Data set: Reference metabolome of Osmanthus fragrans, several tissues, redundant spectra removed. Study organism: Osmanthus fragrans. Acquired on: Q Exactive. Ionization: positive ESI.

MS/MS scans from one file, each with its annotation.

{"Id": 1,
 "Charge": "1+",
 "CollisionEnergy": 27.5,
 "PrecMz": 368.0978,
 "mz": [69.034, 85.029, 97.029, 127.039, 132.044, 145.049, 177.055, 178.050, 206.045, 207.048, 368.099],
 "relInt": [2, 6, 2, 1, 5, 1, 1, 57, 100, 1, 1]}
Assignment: The ion is C16H18NO9+. Estimated probability 1.00.
Fragment ions: 85.029 = C4H5O2+; 132.044 = C8H6NO+; 178.050 = C9H8NO3+; 206.045 = C10H8NO4+; 368.099 = C16H18NO9+ (precursor)

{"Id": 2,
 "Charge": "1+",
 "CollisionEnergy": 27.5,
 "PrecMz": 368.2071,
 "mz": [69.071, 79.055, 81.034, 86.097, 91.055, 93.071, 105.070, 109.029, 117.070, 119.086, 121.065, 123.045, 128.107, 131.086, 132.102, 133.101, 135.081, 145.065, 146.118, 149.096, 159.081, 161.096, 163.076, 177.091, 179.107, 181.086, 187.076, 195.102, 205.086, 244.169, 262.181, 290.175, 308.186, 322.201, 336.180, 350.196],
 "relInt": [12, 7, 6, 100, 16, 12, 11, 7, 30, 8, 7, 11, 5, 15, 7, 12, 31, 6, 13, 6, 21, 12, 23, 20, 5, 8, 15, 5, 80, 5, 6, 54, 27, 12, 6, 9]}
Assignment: Likely formula C19H29NO6 ([M+H]+, ion C19H30NO6+). Likely class: Carboxylic acids and derivatives. Estimated probability 0.93.
Possible structures for C19H29NO6 [M+H]+ (probability): 21% CCC(C)C(NC(=O)CC1CCC(=O)C1CC=CCC(=O)O)C(=O)OC (in silico); 79% not listed
Fragment ions: 69.071 = C5H9+; 79.055 = C6H7+; 81.034 = C5H5O+; 86.097 = C5H12N+; 91.055 = C7H7+; 93.071 = C7H9+; 105.070 = C8H9+; 109.029 = C6H5O2+; 117.070 = C9H9+; 119.086 = C9H11+; 121.065 = C8H9O+; 123.045 = C7H7O2+; 128.107 = C7H14NO+; 131.086 = C10H11+; 132.102 = C6H14NO2+; 133.101 = C10H13+; 135.081 = C9H11O+; 145.065 = C10H9O+; 146.118 = C7H16NO2+; 149.096 = C10H13O+; 159.081 = C11H11O+; 161.096 = C11H13O+; 163.076 = C10H11O2+; 177.091 = C11H13O2+; 179.107 = C11H15O2+; 181.086 = C10H13O3+; 187.076 = C12H11O2+; 195.102 = C11H15O3+; 205.086 = C12H13O3+; 262.181 = C16H24NO2+; 290.175 = C17H24NO3+; 308.186 = C17H26NO4+; 322.201 = C18H28NO4+; 350.196 = C19H28NO5+

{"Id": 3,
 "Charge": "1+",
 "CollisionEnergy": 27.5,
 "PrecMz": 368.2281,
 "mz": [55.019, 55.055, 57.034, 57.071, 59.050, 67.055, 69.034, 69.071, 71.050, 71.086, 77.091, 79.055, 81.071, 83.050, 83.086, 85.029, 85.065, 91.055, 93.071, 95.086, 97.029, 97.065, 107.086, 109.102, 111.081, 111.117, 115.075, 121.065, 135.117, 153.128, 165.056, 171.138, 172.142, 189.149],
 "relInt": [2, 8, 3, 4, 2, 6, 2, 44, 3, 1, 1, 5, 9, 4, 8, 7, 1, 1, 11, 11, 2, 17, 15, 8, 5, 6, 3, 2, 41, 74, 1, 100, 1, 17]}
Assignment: Likely formula C16H30O8 ([M+NH4]+, ion C16H34NO8+). Estimated probability 0.98.
Fragment ions: 55.055 = C4H7+; 57.071 = C4H9+; 67.055 = C5H7+; 69.071 = C5H9+; 79.055 = C6H7+; 81.071 = C6H9+; 83.086 = C6H11+; 85.029 = C4H5O2+; 93.071 = C7H9+; 95.086 = C7H11+; 97.065 = C6H9O+; 107.086 = C8H11+; 109.102 = C8H13+; 111.081 = C7H11O+; 111.117 = C8H15+; 135.117 = C10H15+; 153.128 = C10H17O+; 171.138 = C10H19O2+; 189.149 = C10H21O3+

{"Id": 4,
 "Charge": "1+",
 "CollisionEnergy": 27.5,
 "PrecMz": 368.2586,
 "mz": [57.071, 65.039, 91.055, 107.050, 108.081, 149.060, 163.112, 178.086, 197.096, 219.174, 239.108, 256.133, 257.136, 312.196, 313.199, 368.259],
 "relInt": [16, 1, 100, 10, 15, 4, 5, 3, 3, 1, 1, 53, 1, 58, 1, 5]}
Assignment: Likely formula C24H33NO2 ([M+H]+, ion C24H34NO2+). Likely class: Benzene and substituted derivatives. Estimated probability 0.99.
Possible structures for C24H33NO2 [M+H]+ (probability): 48% N-benzyl-3-(3,5-ditert-butyl-4-hydroxyphenyl)propanamide, CC(C)(C)c1cc(CCC(=O)NCc2ccccc2)cc(C(C)(C)C)c1O; 52% not listed
Fragment ions: 57.071 = C4H9+; 91.055 = C7H7+; 107.050 = C7H7O+; 108.081 = C7H10N+; 163.112 = C11H15O+; 256.133 = C16H18NO2+; 312.196 = C20H26NO2+; 368.259 = C24H34NO2+ (precursor)

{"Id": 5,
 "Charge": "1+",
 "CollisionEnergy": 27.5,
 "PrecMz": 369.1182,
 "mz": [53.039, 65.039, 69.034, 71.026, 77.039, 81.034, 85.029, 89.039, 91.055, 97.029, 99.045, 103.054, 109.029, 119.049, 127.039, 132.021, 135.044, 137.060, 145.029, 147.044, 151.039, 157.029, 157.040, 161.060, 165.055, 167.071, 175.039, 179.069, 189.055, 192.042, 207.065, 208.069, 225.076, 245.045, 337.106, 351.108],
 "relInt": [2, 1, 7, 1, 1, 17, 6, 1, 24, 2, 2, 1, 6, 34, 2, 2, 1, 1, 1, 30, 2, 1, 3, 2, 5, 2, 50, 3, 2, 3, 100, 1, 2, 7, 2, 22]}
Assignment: The ion is C17H21O9+. Likely class: Cinnamic acids and derivatives. Estimated probability 1.00.
Fragment ions: 69.034 = C4H5O+; 81.034 = C5H5O+; 85.029 = C4H5O2+; 91.055 = C7H7+; 109.029 = C6H5O2+; 119.049 = C8H7O+; 147.044 = C9H7O2+; 165.055 = C9H9O3+; 175.039 = C10H7O3+; 207.065 = C11H11O4+; 351.108 = C17H19O8+

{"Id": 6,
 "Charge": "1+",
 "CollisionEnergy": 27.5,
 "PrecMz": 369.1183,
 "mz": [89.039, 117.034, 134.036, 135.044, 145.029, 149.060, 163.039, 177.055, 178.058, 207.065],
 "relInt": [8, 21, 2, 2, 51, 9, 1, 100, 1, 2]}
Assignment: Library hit: 4-Feruloylquinic acid; C17H20O9; [M+H]+; COc1cc(C=CC(=O)OC2C(O)CC(O)(C(=O)O)CC2O)ccc1O. The isomer 3-O-Feruloylquinic acid (COc1cc(C=CC(=O)OC2CC(O)(C(=O)O)CC(O)C2O)ccc1O) fits about as well. Belongs to Organooxygen compounds.
Fragment ions: 89.039 = C7H5+; 117.034 = C8H5O+; 135.044 = C8H7O2+; 145.029 = C9H5O2+; 149.060 = C9H9O2+; 177.055 = C10H9O3+

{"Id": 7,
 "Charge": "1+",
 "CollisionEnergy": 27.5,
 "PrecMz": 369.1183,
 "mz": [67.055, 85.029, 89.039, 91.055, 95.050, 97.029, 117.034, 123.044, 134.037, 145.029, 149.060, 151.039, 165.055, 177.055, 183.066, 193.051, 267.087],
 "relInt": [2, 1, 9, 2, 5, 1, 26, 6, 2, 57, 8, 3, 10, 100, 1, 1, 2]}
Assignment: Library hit: 4-Feruloylquinic acid; C17H20O9; [M+H]+; Oc1ccc(C=CC(=O)OC2C(O)CC(O)(C(=O)O)CC2O)cc1OC. Ambiguous: 3-O-Feruloylquinic acid (COc1cc(C=CC(=O)OC2CC(O)(C(=O)O)CC(O)C2O)ccc1O) fits too. Compound class: Organic oxygen compounds / Organooxygen compounds.
Fragment ions: 89.039 = C7H5+; 117.034 = C8H5O+; 145.029 = C9H5O2+; 149.060 = C9H9O2+; 177.055 = C10H9O3+

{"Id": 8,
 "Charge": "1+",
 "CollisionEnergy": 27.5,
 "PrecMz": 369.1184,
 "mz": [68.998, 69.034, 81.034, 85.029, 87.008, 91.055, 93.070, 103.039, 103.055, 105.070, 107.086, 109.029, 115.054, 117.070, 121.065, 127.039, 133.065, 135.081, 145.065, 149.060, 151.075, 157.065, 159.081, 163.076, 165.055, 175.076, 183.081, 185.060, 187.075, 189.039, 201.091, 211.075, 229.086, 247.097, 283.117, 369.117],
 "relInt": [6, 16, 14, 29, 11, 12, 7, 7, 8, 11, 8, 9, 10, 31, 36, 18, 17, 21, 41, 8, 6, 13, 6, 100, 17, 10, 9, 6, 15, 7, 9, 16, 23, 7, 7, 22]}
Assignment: The ion is C17H21O9+. Estimated probability 0.95.
Possible structures for C17H22O10 [M+H-H2O]+ (probability): 12% O=C(O)CC(=O)OCC1OC(OCCc2ccc(O)cc2)C(O)C(O)C1O; 88% not listed
Fragment ions: 68.998 = C3HO2+; 69.034 = C4H5O+; 81.034 = C5H5O+; 85.029 = C4H5O2+; 87.008 = C3H3O3+; 91.055 = C7H7+; 93.070 = C7H9+; 103.039 = C4H7O3+; 103.055 = C8H7+; 105.070 = C8H9+; 107.086 = C8H11+; 109.029 = C6H5O2+; 115.054 = C9H7+; 117.070 = C9H9+; 121.065 = C8H9O+; 127.039 = C6H7O3+; 133.065 = C9H9O+; 135.081 = C9H11O+; 145.065 = C10H9O+; 149.060 = C9H9O2+; 151.075 = C9H11O2+; 157.065 = C11H9O+; 159.081 = C11H11O+; 163.076 = C10H11O2+; 165.055 = C9H9O3+; 175.076 = C11H11O2+; 183.081 = C13H11O+; 185.060 = C12H9O2+; 187.075 = C12H11O2+; 189.039 = C7H9O6+; 201.091 = C13H13O2+; 229.086 = C14H13O3+; 247.097 = C14H15O4+; 283.117 = C14H19O6+; 369.117 = C17H21O9+ (precursor)

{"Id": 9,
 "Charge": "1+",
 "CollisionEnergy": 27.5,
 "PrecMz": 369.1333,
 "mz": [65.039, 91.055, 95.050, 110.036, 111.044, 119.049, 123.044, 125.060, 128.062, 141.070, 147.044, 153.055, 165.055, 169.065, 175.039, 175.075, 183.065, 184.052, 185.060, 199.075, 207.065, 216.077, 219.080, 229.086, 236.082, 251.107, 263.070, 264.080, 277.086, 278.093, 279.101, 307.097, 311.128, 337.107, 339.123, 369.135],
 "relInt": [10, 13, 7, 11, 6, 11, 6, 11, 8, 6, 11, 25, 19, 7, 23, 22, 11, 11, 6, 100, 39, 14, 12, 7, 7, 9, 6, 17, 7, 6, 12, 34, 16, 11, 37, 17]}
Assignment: Best ion formula, uncertain: C21H21O6+. Estimated probability 0.78.
Fragment ions: 65.039 = C5H5+; 91.055 = C7H7+; 95.050 = C6H7O+; 110.036 = C6H6O2+•; 111.044 = C6H7O2+; 119.049 = C8H7O+; 123.044 = C7H7O2+; 125.060 = C7H9O2+; 141.070 = C11H9+; 147.044 = C9H7O2+; 153.055 = C8H9O3+; 165.055 = C9H9O3+; 169.065 = C12H9O+; 175.039 = C10H7O3+; 175.075 = C11H11O2+; 183.065 = C9H11O4+; 184.052 = C12H8O2+•; 185.060 = C12H9O2+; 199.075 = C13H11O2+; 207.065 = C11H11O4+; 219.080 = C16H11O+; 229.086 = C14H13O3+; 251.107 = C17H15O2+; 264.080 = C17H12O3+•; 277.086 = C18H13O3+; 307.097 = C19H15O4+; 311.128 = C19H19O4+; 337.107 = C20H17O5+; 339.123 = C20H19O5+; 369.135 = C21H21O6+ (precursor)

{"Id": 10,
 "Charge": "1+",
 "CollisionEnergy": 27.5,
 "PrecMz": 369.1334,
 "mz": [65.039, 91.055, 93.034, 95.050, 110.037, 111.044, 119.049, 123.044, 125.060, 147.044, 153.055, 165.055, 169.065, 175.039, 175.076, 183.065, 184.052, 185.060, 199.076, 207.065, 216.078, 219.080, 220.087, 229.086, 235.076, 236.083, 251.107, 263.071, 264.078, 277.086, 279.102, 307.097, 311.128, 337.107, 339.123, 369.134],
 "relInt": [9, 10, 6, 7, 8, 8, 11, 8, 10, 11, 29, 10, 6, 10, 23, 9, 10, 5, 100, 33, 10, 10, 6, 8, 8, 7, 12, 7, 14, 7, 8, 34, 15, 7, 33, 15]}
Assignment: The ion is C21H21O6+. Estimated probability 0.99.
Fragment ions: 65.039 = C5H5+; 91.055 = C7H7+; 93.034 = C6H5O+; 95.050 = C6H7O+; 111.044 = C6H7O2+; 119.049 = C8H7O+; 123.044 = C7H7O2+; 125.060 = C7H9O2+; 147.044 = C9H7O2+; 153.055 = C8H9O3+; 165.055 = C9H9O3+; 169.065 = C12H9O+; 175.039 = C10H7O3+; 175.076 = C11H11O2+; 183.065 = C9H11O4+; 185.060 = C12H9O2+; 199.076 = C13H11O2+; 207.065 = C11H11O4+; 216.078 = C13H12O3+•; 219.080 = C16H11O+; 229.086 = C14H13O3+; 235.076 = C16H11O2+; 251.107 = C17H15O2+; 263.071 = C17H11O3+; 264.078 = C17H12O3+•; 277.086 = C18H13O3+; 279.102 = C18H15O3+; 307.097 = C19H15O4+; 311.128 = C19H19O4+; 337.107 = C20H17O5+; 339.123 = C20H19O5+; 369.134 = C21H21O6+ (precursor)

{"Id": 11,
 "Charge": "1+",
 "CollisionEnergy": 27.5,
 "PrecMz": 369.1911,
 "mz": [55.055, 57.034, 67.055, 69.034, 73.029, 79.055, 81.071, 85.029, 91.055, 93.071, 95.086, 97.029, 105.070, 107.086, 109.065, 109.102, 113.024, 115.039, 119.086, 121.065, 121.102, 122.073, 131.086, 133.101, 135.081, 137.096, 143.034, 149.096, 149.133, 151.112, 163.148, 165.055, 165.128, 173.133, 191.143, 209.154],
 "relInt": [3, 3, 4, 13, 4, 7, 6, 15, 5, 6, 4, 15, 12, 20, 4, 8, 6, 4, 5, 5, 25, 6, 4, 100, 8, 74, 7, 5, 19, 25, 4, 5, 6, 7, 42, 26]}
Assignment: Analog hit: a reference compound | CC(=O)CCC1=C(C)C(OC2OC(CO)C(O)C(O)C2O)C(O)CC1(C)C | [M+H-H2O]+ | delta -2.0157 | -H2. That gives C19H29O7+. The scaffold is a hypothesis.
Fragment ions: 79.055 = C6H7+; 81.071 = C6H9+; 85.029 = C4H5O2+; 91.055 = C7H7+; 93.071 = C7H9+; 95.086 = C7H11+; 97.029 = C5H5O2+; 105.070 = C8H9+; 107.086 = C8H11+; 109.065 = C7H9O+; 109.102 = C8H13+; 119.086 = C9H11+; 121.065 = C8H9O+; 121.102 = C9H13+; 131.086 = C10H11+; 133.101 = C10H13+; 135.081 = C9H11O+; 137.096 = C9H13O+; 143.034 = C6H7O4+; 149.096 = C10H13O+; 149.133 = C11H17+; 151.112 = C10H15O+; 163.148 = C12H19+; 173.133 = C13H17+; 191.143 = C13H19O+; 209.154 = C13H21O2+

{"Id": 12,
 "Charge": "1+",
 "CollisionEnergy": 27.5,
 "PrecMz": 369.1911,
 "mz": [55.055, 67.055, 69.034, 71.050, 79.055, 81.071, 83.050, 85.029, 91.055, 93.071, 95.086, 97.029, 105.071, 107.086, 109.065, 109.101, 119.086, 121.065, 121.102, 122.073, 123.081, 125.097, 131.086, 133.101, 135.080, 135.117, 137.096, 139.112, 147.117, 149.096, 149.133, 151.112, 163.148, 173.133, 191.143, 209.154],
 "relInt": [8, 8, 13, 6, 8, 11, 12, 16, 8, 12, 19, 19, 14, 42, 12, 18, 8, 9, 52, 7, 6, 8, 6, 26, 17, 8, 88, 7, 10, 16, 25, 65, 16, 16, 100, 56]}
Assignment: Likely formula C19H28O7 ([M+H]+, ion C19H29O7+). Estimated probability 0.84.
Possible structures for C19H28O7 [M+H]+ (probability): 11% CC1=CC(=O)CC(C)(C)C1C=CC(C)OC1OC(CO)C(O)C(=O)C1O (in silico); 89% not listed
Fragment ions: 55.055 = C4H7+; 67.055 = C5H7+; 69.034 = C4H5O+; 71.050 = C4H7O+; 79.055 = C6H7+; 81.071 = C6H9+; 83.050 = C5H7O+; 85.029 = C4H5O2+; 91.055 = C7H7+; 93.071 = C7H9+; 95.086 = C7H11+; 97.029 = C5H5O2+; 105.071 = C8H9+; 107.086 = C8H11+; 109.065 = C7H9O+; 109.101 = C8H13+; 119.086 = C9H11+; 121.065 = C8H9O+; 121.102 = C9H13+; 123.081 = C8H11O+; 125.097 = C8H13O+; 131.086 = C10H11+; 133.101 = C10H13+; 135.080 = C9H11O+; 135.117 = C10H15+; 137.096 = C9H13O+; 139.112 = C9H15O+; 147.117 = C11H15+; 149.096 = C10H13O+; 149.133 = C11H17+; 151.112 = C10H15O+; 163.148 = C12H19+; 173.133 = C13H17+; 191.143 = C13H19O+; 209.154 = C13H21O2+

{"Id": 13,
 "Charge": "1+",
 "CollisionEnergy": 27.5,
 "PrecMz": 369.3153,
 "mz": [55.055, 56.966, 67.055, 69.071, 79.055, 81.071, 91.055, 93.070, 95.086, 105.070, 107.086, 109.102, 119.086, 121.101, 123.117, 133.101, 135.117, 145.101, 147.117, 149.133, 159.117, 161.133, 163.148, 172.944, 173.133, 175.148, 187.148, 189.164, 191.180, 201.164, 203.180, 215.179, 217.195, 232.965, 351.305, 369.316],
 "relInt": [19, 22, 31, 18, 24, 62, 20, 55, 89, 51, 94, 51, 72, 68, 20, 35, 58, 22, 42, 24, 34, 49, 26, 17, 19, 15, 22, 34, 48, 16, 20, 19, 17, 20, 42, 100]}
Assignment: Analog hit: Ursolic acid | CC1CCC2(C(=O)O)CCC3(C)C(=CCC4C5(C)CCC(O)C(C)(C)C5CCC43C)C2C1C | [M+H-H2O]+ | delta -70.0419 | -C4H6O. Ion formula C26H41O+. The formula is firmer than the structure.
Fragment ions: 55.055 = C4H7+; 67.055 = C5H7+; 69.071 = C5H9+; 79.055 = C6H7+; 81.071 = C6H9+; 91.055 = C7H7+; 93.070 = C7H9+; 95.086 = C7H11+; 105.070 = C8H9+; 107.086 = C8H11+; 109.102 = C8H13+; 119.086 = C9H11+; 121.101 = C9H13+; 123.117 = C9H15+; 133.101 = C10H13+; 135.117 = C10H15+; 145.101 = C11H13+; 147.117 = C11H15+; 149.133 = C11H17+; 159.117 = C12H15+; 161.133 = C12H17+; 163.148 = C12H19+; 173.133 = C13H17+; 175.148 = C13H19+; 187.148 = C14H19+; 189.164 = C14H21+; 191.180 = C14H23+; 201.164 = C15H21+; 203.180 = C15H23+; 215.179 = C16H23+; 217.195 = C16H25+; 369.316 = C26H41O+ (precursor)

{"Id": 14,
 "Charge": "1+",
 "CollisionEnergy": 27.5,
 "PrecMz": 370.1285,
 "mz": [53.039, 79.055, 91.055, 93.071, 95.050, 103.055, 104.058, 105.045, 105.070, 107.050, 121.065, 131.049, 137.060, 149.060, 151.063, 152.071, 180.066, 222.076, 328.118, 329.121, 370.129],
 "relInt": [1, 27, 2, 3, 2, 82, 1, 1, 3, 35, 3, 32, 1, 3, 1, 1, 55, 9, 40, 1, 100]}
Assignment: Best ion formula, uncertain: C20H20NO6+. Estimated probability 0.61.
Fragment ions: 79.055 = C6H7+; 103.055 = C8H7+; 107.050 = C7H7O+; 131.049 = C9H7O+; 180.066 = C9H10NO3+; 222.076 = C11H12NO4+; 328.118 = C18H18NO5+; 370.129 = C20H20NO6+ (precursor)

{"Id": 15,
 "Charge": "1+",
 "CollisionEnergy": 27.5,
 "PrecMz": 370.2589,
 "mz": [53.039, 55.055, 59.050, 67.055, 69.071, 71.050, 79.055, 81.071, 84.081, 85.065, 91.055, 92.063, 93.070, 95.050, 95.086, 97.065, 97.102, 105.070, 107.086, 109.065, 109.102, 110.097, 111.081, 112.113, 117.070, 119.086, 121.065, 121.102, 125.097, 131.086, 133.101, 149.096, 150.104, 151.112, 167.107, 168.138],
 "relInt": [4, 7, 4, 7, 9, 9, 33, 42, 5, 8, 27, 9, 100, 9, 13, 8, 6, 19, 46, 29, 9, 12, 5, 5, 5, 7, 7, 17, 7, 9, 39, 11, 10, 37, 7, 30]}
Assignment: The ion is C20H36NO5+. Estimated probability 1.00.
Fragment ions: 55.055 = C4H7+; 59.050 = C3H7O+; 67.055 = C5H7+; 69.071 = C5H9+; 71.050 = C4H7O+; 79.055 = C6H7+; 81.071 = C6H9+; 85.065 = C5H9O+; 91.055 = C7H7+; 93.070 = C7H9+; 95.050 = C6H7O+; 95.086 = C7H11+; 97.065 = C6H9O+; 97.102 = C7H13+; 105.070 = C8H9+; 107.086 = C8H11+; 109.065 = C7H9O+; 109.102 = C8H13+; 111.081 = C7H11O+; 117.070 = C9H9+; 119.086 = C9H11+; 121.065 = C8H9O+; 121.102 = C9H13+; 125.097 = C8H13O+; 131.086 = C10H11+; 133.101 = C10H13+; 149.096 = C10H13O+; 150.104 = C10H14O+•; 151.112 = C10H15O+; 167.107 = C10H15O2+; 168.138 = C10H18NO+

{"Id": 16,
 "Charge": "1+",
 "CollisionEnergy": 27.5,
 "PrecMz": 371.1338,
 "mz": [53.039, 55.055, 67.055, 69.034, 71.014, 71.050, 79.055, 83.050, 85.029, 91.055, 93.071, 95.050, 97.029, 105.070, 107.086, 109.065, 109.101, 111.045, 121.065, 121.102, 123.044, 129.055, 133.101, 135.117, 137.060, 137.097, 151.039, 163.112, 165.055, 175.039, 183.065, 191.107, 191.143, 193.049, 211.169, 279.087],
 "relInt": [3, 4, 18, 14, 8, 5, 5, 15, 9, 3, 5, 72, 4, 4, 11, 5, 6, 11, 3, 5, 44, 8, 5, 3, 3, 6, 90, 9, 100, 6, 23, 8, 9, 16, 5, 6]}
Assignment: The ion is C17H23O9+. Estimated probability 0.99.
Fragment ions: 55.055 = C4H7+; 67.055 = C5H7+; 69.034 = C4H5O+; 71.014 = C3H3O2+; 71.050 = C4H7O+; 79.055 = C6H7+; 83.050 = C5H7O+; 85.029 = C4H5O2+; 93.071 = C7H9+; 95.050 = C6H7O+; 105.070 = C8H9+; 107.086 = C8H11+; 109.065 = C7H9O+; 109.101 = C8H13+; 111.045 = C6H7O2+; 121.102 = C9H13+; 123.044 = C7H7O2+; 129.055 = C6H9O3+; 133.101 = C10H13+; 137.097 = C9H13O+; 151.039 = C8H7O3+; 163.112 = C11H15O+; 165.055 = C9H9O3+; 175.039 = C10H7O3+; 183.065 = C9H11O4+; 191.107 = C12H15O2+; 191.143 = C13H19O+; 193.049 = C10H9O4+; 279.087 = C14H15O6+

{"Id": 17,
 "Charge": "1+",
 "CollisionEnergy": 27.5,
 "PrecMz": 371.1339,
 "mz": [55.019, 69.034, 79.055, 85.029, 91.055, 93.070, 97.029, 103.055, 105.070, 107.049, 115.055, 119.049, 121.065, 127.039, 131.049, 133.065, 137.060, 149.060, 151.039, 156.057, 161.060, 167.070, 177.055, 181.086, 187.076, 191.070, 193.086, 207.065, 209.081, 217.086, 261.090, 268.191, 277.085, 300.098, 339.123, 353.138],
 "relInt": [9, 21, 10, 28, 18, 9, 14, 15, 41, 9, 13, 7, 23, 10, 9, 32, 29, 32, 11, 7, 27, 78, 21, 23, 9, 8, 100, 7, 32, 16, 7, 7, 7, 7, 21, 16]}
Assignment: The ion is C17H23O9+. Estimated probability 1.00.
Fragment ions: 55.019 = C3H3O+; 69.034 = C4H5O+; 79.055 = C6H7+; 85.029 = C4H5O2+; 91.055 = C7H7+; 93.070 = C7H9+; 97.029 = C5H5O2+; 103.055 = C8H7+; 105.070 = C8H9+; 107.049 = C7H7O+; 115.055 = C9H7+; 119.049 = C8H7O+; 121.065 = C8H9O+; 127.039 = C6H7O3+; 131.049 = C9H7O+; 133.065 = C9H9O+; 137.060 = C8H9O2+; 149.060 = C9H9O2+; 151.039 = C8H7O3+; 161.060 = C10H9O2+; 167.070 = C9H11O3+; 177.055 = C10H9O3+; 181.086 = C10H13O3+; 187.076 = C12H11O2+; 191.070 = C11H11O3+; 193.086 = C11H13O3+; 207.065 = C11H11O4+; 209.081 = C11H13O4+; 217.086 = C13H13O3+

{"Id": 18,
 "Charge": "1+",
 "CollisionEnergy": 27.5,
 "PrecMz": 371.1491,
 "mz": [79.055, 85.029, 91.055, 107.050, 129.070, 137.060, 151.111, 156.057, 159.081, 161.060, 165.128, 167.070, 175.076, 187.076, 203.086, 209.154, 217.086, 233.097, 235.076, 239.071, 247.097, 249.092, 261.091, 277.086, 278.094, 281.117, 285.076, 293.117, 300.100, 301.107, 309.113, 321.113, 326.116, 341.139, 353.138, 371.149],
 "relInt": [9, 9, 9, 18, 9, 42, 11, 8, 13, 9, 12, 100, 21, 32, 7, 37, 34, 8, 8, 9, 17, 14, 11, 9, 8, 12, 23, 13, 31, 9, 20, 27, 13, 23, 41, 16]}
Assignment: The ion is C21H23O6+. Estimated probability 0.99.
Fragment ions: 79.055 = C6H7+; 85.029 = C4H5O2+; 91.055 = C7H7+; 107.050 = C7H7O+; 129.070 = C10H9+; 137.060 = C8H9O2+; 151.111 = C10H15O+; 159.081 = C11H11O+; 161.060 = C10H9O2+; 165.128 = C11H17O+; 167.070 = C9H11O3+; 175.076 = C11H11O2+; 187.076 = C12H11O2+; 203.086 = C16H11+; 217.086 = C13H13O3+; 233.097 = C17H13O+; 235.076 = C16H11O2+; 239.071 = C15H11O3+; 247.097 = C14H15O4+; 249.092 = C17H13O2+; 261.091 = C18H13O2+; 277.086 = C18H13O3+; 281.117 = C18H17O3+; 285.076 = C16H13O5+; 293.117 = C19H17O3+; 300.100 = C17H16O5+•; 309.113 = C19H17O4+; 321.113 = C20H17O4+; 326.116 = C19H18O5+•; 341.139 = C20H21O5+; 353.138 = C21H21O5+; 371.149 = C21H23O6+ (precursor)
